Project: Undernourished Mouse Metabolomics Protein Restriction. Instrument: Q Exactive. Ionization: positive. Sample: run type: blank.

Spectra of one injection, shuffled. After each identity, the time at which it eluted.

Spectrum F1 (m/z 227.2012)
strong (>30%): 57.0702 [C4H9+] 69.0700 [C5H9+] 81.0700 [C6H9+] 95.0857 [C7H11+] 107.0857 [C8H11+] 109.1014 [C8H13+] 121.1014 [C9H13+] 123.1171 [C9H15+] 151.1485 [C11H19+ (C3H8O2 lost)] 191.1798 [C14H23+ (2 H2O lost)]
-> C14H27O2+; most likely C14H26O2 as [M+H]+. No structure assigned. Elutes at 7.0 min.

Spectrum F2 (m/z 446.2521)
strong (>30%): 119.0853 [C9H11+]
medium (5-30%): 69.0334 [C4H5O+] 107.0852 [C8H11+] 135.0801 [C9H11O+] 415.2099
weak (<5%): 83.0490 91.0537 [C7H7+] 105.0694 129.0547 281.1373
-> C25H36NO6+; most likely C25H32O6 as [M+NH4]+. No structure assigned. Elutes at 6.7 min.
Structure candidates for C25H32O6 [M+NH4]+, most likely first: Cc1ccc(C2OC(C(O)CO)C3OC(c4ccc(C)c(C)c4)OC(C)C3O2)cc1C 13% | Cc1ccc(C2OC3COC(c4ccc(C(C)C)cc4)OC3C(C(O)CO)O2)cc1C 9% | Cc1ccc(C2OCC3OC(c4ccc(C(C)C)cc4)OC(C(O)CO)C3O2)cc1C 5% | something else 73%

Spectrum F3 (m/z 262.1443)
strong (>30%): 262.1440 [precursor]
medium (5-30%): 246.1123 [C14H16NO3+ (CH4 lost)] 247.1207 [C14H17NO3+•]
weak (<5%): 58.0655 [C3H8N+] 114.9750 158.1763 202.1231 [C13H16NO+ (C2H4O2 lost)]
-> Ion formula C15H20NO3+; adduct and structure open. Elutes at 7.6 min.

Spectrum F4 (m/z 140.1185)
strong (>30%): 58.0654 [C3H8N+ (C4H6N2 lost)] 83.0603 [C4H7N2+ (C3H7N lost)] 116.9720
medium (5-30%): 55.0294 [C2H3N2+ (C5H11N lost)] 57.9350 69.0701 [C5H9+ (C2H5N3 lost)] 70.0652 [C4H8N+ (C3H6N2 lost)] 72.0807 [C4H10N+ (C3H4N2 lost)] 98.0839 140.1180 [precursor]
-> C7H14N3+; most likely C7H13N3 as [M+H]+. No structure assigned. Elutes at 8.4 min.
Structure candidates for C7H13N3 [M+H]+, most likely first: Triazabicyclodecene, C1CN=C2NCCCN2C1 23% | something else 77%

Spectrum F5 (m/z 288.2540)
strong (>30%): 88.0758 [C4H10NO+] 106.0864 [C4H12NO2+]
medium (5-30%): 57.0702 [C4H9+] 70.0652 [C4H8N+] 227.2003 [C14H27O2+ (C2H7NO lost)] 288.2531 [precursor]
weak (<5%): 71.0856 [C5H11+] 95.0857 [C7H11+] 109.1015 [C8H13+] 270.2427 [C16H32NO2+ (H2O lost)]
-> Level 2: Lauryl diethanolamide | C16H33NO3 | [M+H]+ | CCCCCCCCCCCC(=O)N(CCO)CCO The spectrum does not place double bonds or branches. Class: Lipids and lipid-like molecules > Fatty Acyls. Elutes at 7.0 min.

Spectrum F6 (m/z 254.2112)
strong (>30%): 67.0542 [C5H7+] 81.0697 [C6H9+] 95.0853 [C7H11+] 109.1009 [C8H13+] 237.1846 [C15H25O2+ (NH3 lost)]
medium (5-30%): 69.0699 [C5H9+] 93.0698 [C7H9+] 121.1012 [C9H13+] 135.1165 [C10H15+] 254.2110 [precursor]
-> Ion formula C15H28NO2+; adduct and structure open. Elutes at 6.4 min.

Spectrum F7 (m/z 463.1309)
strong (>30%): 223.0634 225.0428 299.0613 [C16H13NO3S+•]
medium (5-30%): 73.0469 91.0575 [C4H11S+] 167.0555 283.0302 [C15H9NO3S+•] 285.0093 297.0816 [C20H10FN2+] 355.0690 [C19H10F3N2O2+]
-> Ion formula C23H22F3N2O3S+; adduct and structure open. Elutes at 8.5 min.

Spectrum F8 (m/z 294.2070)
strong (>30%): 57.0701 [C4H9+] 161.0966 [C11H13O+] 203.1071 221.1174 [C13H17O3+ (C4H11N lost)]
medium (5-30%): 85.0104 165.0551 [C9H9O3+] 175.1115 [C12H15O+] 179.1074 [C11H15O2+] 201.7713 277.1788
-> Ion formula C17H28NO3+; adduct and structure open. Class: Benzene and substituted derivatives. Elutes at 7.5 min.

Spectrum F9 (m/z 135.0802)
strong (>30%): 107.0854 [C8H11+ (CO lost)]
medium (5-30%): 65.9603 91.0541 [C7H7+ (C2H4O lost)] 102.9142 105.0698 [C8H9+ (CH2O lost)] 120.1245
-> Ion formula C9H11O+; adduct and structure open. Class: Benzene and substituted derivatives. May be an in-source fragment. Elutes at 6.8 min.

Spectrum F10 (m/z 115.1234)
strong (>30%): 72.0809 [C4H10N+ (C2H5N lost)]
medium (5-30%): 55.0546 [C4H7+ (C2H8N2 lost)] 74.0965 [C4H12N+ (C2H3N lost)] 98.0966 [C6H12N+ (NH3 lost)] 115.1232 [precursor]
weak (<5%): 57.0703 70.0652 89.0596 96.9459 105.1383
-> C6H15N2+; most likely C6H14N2 as [M+H]+. No structure assigned. Elutes at 9.5 min.

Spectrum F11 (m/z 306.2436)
strong (>30%): 57.0702 [C4H9+] 194.1179 [C11H16NO2+] 250.1803 [C15H24NO2+ (C4H8 lost)] 306.2430 [precursor]
medium (5-30%): 107.0493 [C7H7O+] 163.1118 [C11H15O+]
weak (<5%): 88.0760 [C4H10NO+] 219.1746
-> Ion formula C19H32NO2+; adduct and structure open. Class: Benzene and substituted derivatives. Elutes at 7.2 min.

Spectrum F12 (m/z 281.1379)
strong (>30%): 69.0334 [C4H5O+] 107.0853 [C8H11+] 135.0802 [C9H11O+]
medium (5-30%): 57.0337 [C3H5O+] 61.0285 [C2H5O2+] 81.0332 [C5H5O+] 83.0490 [C5H7O+] 85.0283 [C4H5O2+] 129.0543 [C6H9O3+] 147.0648 [C6H11O4+]
-> Ion formula C15H21O5+; adduct and structure open. Elutes at 6.8 min.
Structure candidates for C15H22O6 [M+H-H2O]+, most likely first: Cc1ccc(C2OC(CO)C(O)C(C(O)CO)O2)cc1C 27% | Cc1ccc(C2OCC(O)C(C(O)C(O)CO)O2)cc1C 9% | Cc1ccc(C2OCC(O)C(C(O)C(O)CO)O2)c(C)c1 7% | something else 57%

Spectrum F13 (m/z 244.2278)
strong (>30%): 69.0701 [C5H9+] 95.0857 [C7H11+] 109.1013 [C8H13+] 121.1015 [C9H13+] 123.1170 [C9H15+] 135.1171 149.1326 [C11H17+ (C3H13NO2 lost)] 151.1485 [C11H19+ (C3H11NO2 lost)] 191.1798 [C14H23+ (2 H2O + NH3 lost)] 227.2010 [C14H27O2+ (NH3 lost)]
-> Ion formula C14H30NO2+; adduct and structure open. Elutes at 6.9 min.

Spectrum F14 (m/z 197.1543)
strong (>30%): 57.0702 [C4H9+] 141.0912 [C8H13O2+ (C4H8 lost)] 197.1540 [precursor]
medium (5-30%): 83.0493 [C5H7O+] 95.0856 [C7H11+] 123.0806 [C8H11O+ (C4H10O lost)] 128.1085
weak (<5%): 76.0134 93.9172
-> C12H21O2+; most likely C12H20O2 as [M+H]+. No structure assigned. Elutes at 7.1 min.
Structure candidates for C12H20O2 [M+H]+, most likely first: 2-tert-butyl-5,5-dimethylcyclohexane-1,3-dione, CC1(C)CC(=O)C(C(C)(C)C)C(=O)C1 44% | 5,5-dimethyl-3-(2-methylpropoxy)cyclohex-2-en-1-one, CC(C)COC1=CC(=O)CC(C)(C)C1 6% | something else 50%

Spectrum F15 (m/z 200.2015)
strong (>30%): 130.1593 [C8H20N+ (C4H6O lost)] 200.2011 [precursor]
medium (5-30%): 57.0702 [C4H9+] 71.0493 [C4H7O+] 74.0965 [C4H12N+] 88.0758 [C4H10NO+] 144.1384 [C8H18NO+ (C4H8 lost)]
weak (<5%): 55.9346 70.0652 [C4H8N+] 128.9506
-> C12H26NO+; most likely C12H25NO as [M+H]+. No structure assigned. Elutes at 7.1 min.
Structure candidates for C12H25NO [M+H]+, most likely first: N,N-dibutylbutanamide, CCCCN(CCCC)C(=O)CCC 47% | something else 53%
